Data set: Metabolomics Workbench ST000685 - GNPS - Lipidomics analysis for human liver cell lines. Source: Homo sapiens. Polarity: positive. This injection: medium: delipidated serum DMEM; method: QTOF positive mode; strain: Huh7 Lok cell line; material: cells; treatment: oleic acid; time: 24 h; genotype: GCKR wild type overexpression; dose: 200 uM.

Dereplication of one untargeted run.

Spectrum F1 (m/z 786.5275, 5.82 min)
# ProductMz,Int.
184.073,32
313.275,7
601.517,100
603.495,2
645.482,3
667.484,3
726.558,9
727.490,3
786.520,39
Fragments are those of a phosphatidylserine. Mass fits PS 36:3, C42H76NO10P, as [M+H]+.
Peaks: 786.520 precursor; 601.517 C39H69O4+; 313.275 C19H37O3+

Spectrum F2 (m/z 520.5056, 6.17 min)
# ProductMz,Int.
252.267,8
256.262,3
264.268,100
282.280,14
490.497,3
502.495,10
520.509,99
The ion is C34H66NO2+.
Peaks: 520.509 precursor; 502.495 C34H64NO+ (loss of H2O); 282.280 C18H36NO+; 264.268 C18H34N+; 252.267 C17H34N+

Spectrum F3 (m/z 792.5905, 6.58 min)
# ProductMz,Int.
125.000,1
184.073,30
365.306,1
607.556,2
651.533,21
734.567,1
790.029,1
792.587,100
Level 3: PC O-38:6 | C46H82NO7P | [M+H]+. Sum composition; the individual chains are not resolved.
Peaks: 792.587 precursor; 184.073 C5H15NO4P+

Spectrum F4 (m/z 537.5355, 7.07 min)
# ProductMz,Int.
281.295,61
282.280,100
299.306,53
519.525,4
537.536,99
Ion C34H69N2O2+, likely [M+H]+ of C34H68N2O2; structure open.
Peaks: 537.536 precursor; 519.525 C34H67N2O+ (loss of H2O); 299.306 C18H39N2O+; 282.280 C18H36NO+; 281.295 C18H37N2+
Chance of each structure for C34H68N2O2 [M+H]+: N-[2-(hexadecanoylamino)ethyl]hexadecanamide, CCCCCCCCCCCCCCCC(=O)NCCNC(=O)CCCCCCCCCCCCCCC, p=0.62; 2-hexyl-N-[2-(2-hexyldecanoylamino)ethyl]decanamide, CCCCCCCCC(CCCCCC)C(=O)NCCNC(=O)C(CCCCCC)CCCCCCCC, p=0.04; something else, p=0.34

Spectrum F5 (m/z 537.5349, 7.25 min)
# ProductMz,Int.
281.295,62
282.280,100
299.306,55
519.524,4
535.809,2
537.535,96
Ion C34H69N2O2+, likely [M+H]+ of C34H68N2O2; structure open.
Peaks: 537.535 precursor; 519.524 C34H67N2O+ (loss of H2O); 299.306 C18H39N2O+; 282.280 C18H36NO+; 281.295 C18H37N2+
Chance of each structure for C34H68N2O2 [M+H]+: N-[2-(hexadecanoylamino)ethyl]hexadecanamide, CCCCCCCCCCCCCCCC(=O)NCCNC(=O)CCCCCCCCCCCCCCC, p=0.62; 2-hexyl-N-[2-(2-hexyldecanoylamino)ethyl]decanamide, CCCCCCCCC(CCCCCC)C(=O)NCCNC(=O)C(CCCCCC)CCCCCCCC, p=0.04; something else, p=0.34

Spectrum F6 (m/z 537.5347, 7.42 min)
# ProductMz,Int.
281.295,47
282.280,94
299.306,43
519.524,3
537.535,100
Ion C34H69N2O2+, likely [M+H]+ of C34H68N2O2; structure open. Class: Fatty Acyls.
Peaks: 537.535 precursor; 299.306 C18H39N2O+; 282.280 C18H36NO+; 281.295 C18H37N2+
Chance of each structure for C34H68N2O2 [M+H]+: N-[2-(hexadecanoylamino)ethyl]hexadecanamide, CCCCCCCCCCCCCCCC(=O)NCCNC(=O)CCCCCCCCCCCCCCC, p=0.62; 2-hexyl-N-[2-(2-hexyldecanoylamino)ethyl]decanamide, CCCCCCCCC(CCCCCC)C(=O)NCCNC(=O)C(CCCCCC)CCCCCCCC, p=0.04; something else, p=0.34

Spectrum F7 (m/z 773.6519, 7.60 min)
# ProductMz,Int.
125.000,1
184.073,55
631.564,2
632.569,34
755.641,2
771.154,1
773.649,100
Level 3: SM 39:1;O2 | C44H89N2O6P | [M+H]+.
Peaks: 773.649 precursor; 184.073 C5H15NO4P+

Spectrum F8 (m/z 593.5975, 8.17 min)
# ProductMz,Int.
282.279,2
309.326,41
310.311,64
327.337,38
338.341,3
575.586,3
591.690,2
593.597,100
The ion is C38H77N2O2+. Class: Fatty Acyls.
Peaks: 593.597 precursor; 575.586 C38H75N2O+ (loss of H2O); 338.341 C22H44NO+; 327.337 C20H43N2O+; 310.311 C20H40NO+; 309.326 C20H41N2+

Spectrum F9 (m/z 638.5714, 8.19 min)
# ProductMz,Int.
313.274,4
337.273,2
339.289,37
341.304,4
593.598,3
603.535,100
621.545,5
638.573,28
Head-group and chain ions give diacylglycerol: DG 18:1_18:1, C39H72O5, [M+NH4]+.
Peaks: 638.573 precursor; 621.545 C39H73O5+ (loss of NH3); 603.535 C39H71O4+ (loss of H2O + NH3); 341.304 C21H41O3+; 339.289 C21H39O3+

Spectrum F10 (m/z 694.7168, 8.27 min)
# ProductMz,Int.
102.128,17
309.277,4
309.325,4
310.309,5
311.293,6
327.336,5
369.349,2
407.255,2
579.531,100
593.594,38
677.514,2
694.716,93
No confident match or formula.

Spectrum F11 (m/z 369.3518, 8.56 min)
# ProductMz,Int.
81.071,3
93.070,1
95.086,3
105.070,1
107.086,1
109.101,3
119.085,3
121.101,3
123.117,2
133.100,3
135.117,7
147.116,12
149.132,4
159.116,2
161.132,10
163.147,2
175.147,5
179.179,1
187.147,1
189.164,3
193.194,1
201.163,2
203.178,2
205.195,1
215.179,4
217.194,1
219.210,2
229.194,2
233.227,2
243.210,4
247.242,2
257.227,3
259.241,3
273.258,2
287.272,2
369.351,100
The ion is C27H45+.
Peaks: 369.351 precursor; 287.272 C21H35+ (loss of C6H10); 273.258 C20H33+ (loss of C7H12); 259.241 C19H31+; 257.227 C19H29+; 247.242 C18H31+; 243.210 C18H27+; 233.227 C17H29+; 229.194 C17H25+; 219.210 C16H27+; 217.194 C16H25+; 215.179 C16H23+; 205.195 C15H25+; 203.178 C15H23+; 201.163 C15H21+; 193.194 C14H25+; 189.164 C14H21+; 187.147 C14H19+; 179.179 C13H23+; 175.147 C13H19+; 163.147 C12H19+; 161.132 C12H17+; 159.116 C12H15+; 149.132 C11H17+; 147.116 C11H15+; 135.117 C10H15+; 133.100 C10H13+; 123.117 C9H15+; 121.101 C9H13+; 119.085 C9H11+; 109.101 C8H13+; 107.086 C8H11+; 105.070 C8H9+; 95.086 C7H11+; 93.070 C7H9+

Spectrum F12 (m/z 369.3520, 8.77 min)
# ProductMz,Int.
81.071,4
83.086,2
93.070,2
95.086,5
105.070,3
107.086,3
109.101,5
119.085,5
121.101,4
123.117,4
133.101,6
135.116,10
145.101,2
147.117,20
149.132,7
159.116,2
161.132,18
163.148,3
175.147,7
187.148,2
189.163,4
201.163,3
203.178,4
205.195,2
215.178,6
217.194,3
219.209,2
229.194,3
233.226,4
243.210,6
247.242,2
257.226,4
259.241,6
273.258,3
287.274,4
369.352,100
The ion is C27H45+. Class: Steroids and steroid derivatives.
Peaks: 369.352 precursor; 287.274 C21H35+ (loss of C6H10); 273.258 C20H33+ (loss of C7H12); 259.241 C19H31+; 257.226 C19H29+; 247.242 C18H31+; 243.210 C18H27+; 233.226 C17H29+; 229.194 C17H25+; 219.209 C16H27+; 217.194 C16H25+; 215.178 C16H23+; 205.195 C15H25+; 203.178 C15H23+; 201.163 C15H21+; 189.163 C14H21+; 187.148 C14H19+; 175.147 C13H19+; 163.148 C12H19+; 161.132 C12H17+; 159.116 C12H15+; 149.132 C11H17+; 147.117 C11H15+; 145.101 C11H13+; 135.116 C10H15+; 133.101 C10H13+; 123.117 C9H15+; 121.101 C9H13+; 119.085 C9H11+; 109.101 C8H13+; 107.086 C8H11+; 105.070 C8H9+; 95.086 C7H11+; 93.070 C7H9+; 83.086 C6H11+

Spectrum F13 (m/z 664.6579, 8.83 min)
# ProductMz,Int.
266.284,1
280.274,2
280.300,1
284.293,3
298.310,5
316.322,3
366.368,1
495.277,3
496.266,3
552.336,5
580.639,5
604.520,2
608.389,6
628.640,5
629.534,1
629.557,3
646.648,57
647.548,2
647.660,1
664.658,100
The ion is C43H86NO3+. Class: Sphingolipids.
Peaks: 664.658 precursor; 646.648 C43H84NO2+ (loss of H2O); 628.640 C43H82NO+ (loss of 2 H2O); 580.639 C39H82NO+ (loss of C4H4O2); 316.322 C19H42NO2+; 298.310 C19H40NO+; 284.293 C18H38NO+

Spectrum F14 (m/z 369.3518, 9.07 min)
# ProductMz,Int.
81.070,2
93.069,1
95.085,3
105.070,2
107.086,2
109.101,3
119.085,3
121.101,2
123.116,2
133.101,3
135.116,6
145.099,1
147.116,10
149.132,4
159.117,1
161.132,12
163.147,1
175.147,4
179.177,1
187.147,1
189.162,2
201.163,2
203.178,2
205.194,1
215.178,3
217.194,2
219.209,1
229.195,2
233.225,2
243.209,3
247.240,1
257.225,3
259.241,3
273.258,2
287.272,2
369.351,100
The ion is C27H45+. Class: Steroids and steroid derivatives. Possibly formed in the source.
Peaks: 369.351 precursor; 287.272 C21H35+ (loss of C6H10); 273.258 C20H33+ (loss of C7H12); 259.241 C19H31+; 257.225 C19H29+; 247.240 C18H31+; 243.209 C18H27+; 233.225 C17H29+; 229.195 C17H25+; 219.209 C16H27+; 217.194 C16H25+; 215.178 C16H23+; 205.194 C15H25+; 201.163 C15H21+; 187.147 C14H19+; 175.147 C13H19+; 163.147 C12H19+; 161.132 C12H17+; 159.117 C12H15+; 149.132 C11H17+; 147.116 C11H15+; 135.116 C10H15+; 133.101 C10H13+; 123.116 C9H15+; 121.101 C9H13+; 119.085 C9H11+; 109.101 C8H13+; 107.086 C8H11+; 105.070 C8H9+; 95.085 C7H11+; 93.069 C7H9+; 81.070 C6H9+

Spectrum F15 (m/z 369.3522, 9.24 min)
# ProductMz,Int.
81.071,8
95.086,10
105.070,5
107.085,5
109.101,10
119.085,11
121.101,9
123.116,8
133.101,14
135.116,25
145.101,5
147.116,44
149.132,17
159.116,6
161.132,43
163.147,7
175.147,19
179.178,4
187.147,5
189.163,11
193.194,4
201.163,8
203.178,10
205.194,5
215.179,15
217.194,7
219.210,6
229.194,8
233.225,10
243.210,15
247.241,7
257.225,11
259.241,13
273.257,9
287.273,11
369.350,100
The ion is C27H45+.
Peaks: 369.350 precursor; 287.273 C21H35+ (loss of C6H10); 273.257 C20H33+ (loss of C7H12); 259.241 C19H31+; 257.225 C19H29+; 247.241 C18H31+; 243.210 C18H27+; 233.225 C17H29+; 229.194 C17H25+; 219.210 C16H27+; 217.194 C16H25+; 215.179 C16H23+; 205.194 C15H25+; 203.178 C15H23+; 201.163 C15H21+; 193.194 C14H25+; 189.163 C14H21+; 187.147 C14H19+; 179.178 C13H23+; 175.147 C13H19+; 163.147 C12H19+; 161.132 C12H17+; 159.116 C12H15+; 149.132 C11H17+; 147.116 C11H15+; 145.101 C11H13+; 135.116 C10H15+; 133.101 C10H13+; 123.116 C9H15+; 121.101 C9H13+; 119.085 C9H11+; 109.101 C8H13+; 107.085 C8H11+; 105.070 C8H9+; 95.086 C7H11+; 81.071 C6H9+

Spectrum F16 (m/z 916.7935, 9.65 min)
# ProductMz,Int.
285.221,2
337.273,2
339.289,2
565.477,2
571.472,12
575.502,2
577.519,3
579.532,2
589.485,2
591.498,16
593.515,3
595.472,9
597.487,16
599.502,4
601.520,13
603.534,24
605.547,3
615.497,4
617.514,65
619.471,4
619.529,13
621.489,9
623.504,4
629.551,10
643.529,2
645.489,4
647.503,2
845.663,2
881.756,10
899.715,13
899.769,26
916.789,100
Ion C57H106NO7+, likely [M+NH4]+ of C57H102O7; structure open.
Peaks: 916.789 precursor; 899.769 C57H103O7+ (loss of NH3); 881.756 C57H101O6+ (loss of H2O + NH3); 629.551 C41H73O4+; 619.529 C39H71O5+; 617.514 C39H69O5+; 615.497 C39H67O5+; 603.534 C39H71O4+; 601.520 C39H69O4+; 599.502 C39H67O4+; 591.498 C37H67O5+; 577.519 C37H69O4+; 571.472 C37H63O4+

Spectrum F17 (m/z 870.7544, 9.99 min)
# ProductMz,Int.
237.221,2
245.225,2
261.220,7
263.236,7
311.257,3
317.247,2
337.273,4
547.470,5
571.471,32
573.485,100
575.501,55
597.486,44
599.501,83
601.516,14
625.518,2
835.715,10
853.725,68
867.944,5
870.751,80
triacylglycerol; TG 52:5; C55H96O6; [M+NH4]+.
Peaks: 870.751 precursor; 853.725 C55H97O6+ (loss of NH3); 835.715 C55H95O5+ (loss of H2O + NH3); 601.516 C39H69O4+; 599.501 C39H67O4+; 597.486 C39H65O4+; 575.501 C37H67O4+; 573.485 C37H65O4+; 571.471 C37H63O4+; 547.470 C35H63O4+; 337.273 C21H37O3+; 263.236 C18H31O+; 261.220 C18H29O+

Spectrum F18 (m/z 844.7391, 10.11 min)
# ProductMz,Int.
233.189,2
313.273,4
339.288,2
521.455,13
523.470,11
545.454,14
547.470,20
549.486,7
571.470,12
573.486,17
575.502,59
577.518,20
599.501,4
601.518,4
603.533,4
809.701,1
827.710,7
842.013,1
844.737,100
[M+NH4]+ of TG 50:4, C53H94O6 (rule-based lipid annotation).
Peaks: 844.737 precursor; 827.710 C53H95O6+ (loss of NH3); 603.533 C39H71O4+; 601.518 C39H69O4+; 599.501 C39H67O4+; 577.518 C37H69O4+; 575.502 C37H67O4+; 573.486 C37H65O4+; 571.470 C37H63O4+; 549.486 C35H65O4+; 547.470 C35H63O4+; 545.454 C35H61O4+; 523.470 C33H63O4+; 521.455 C33H61O4+; 339.288 C21H39O3+; 313.273 C19H37O3+
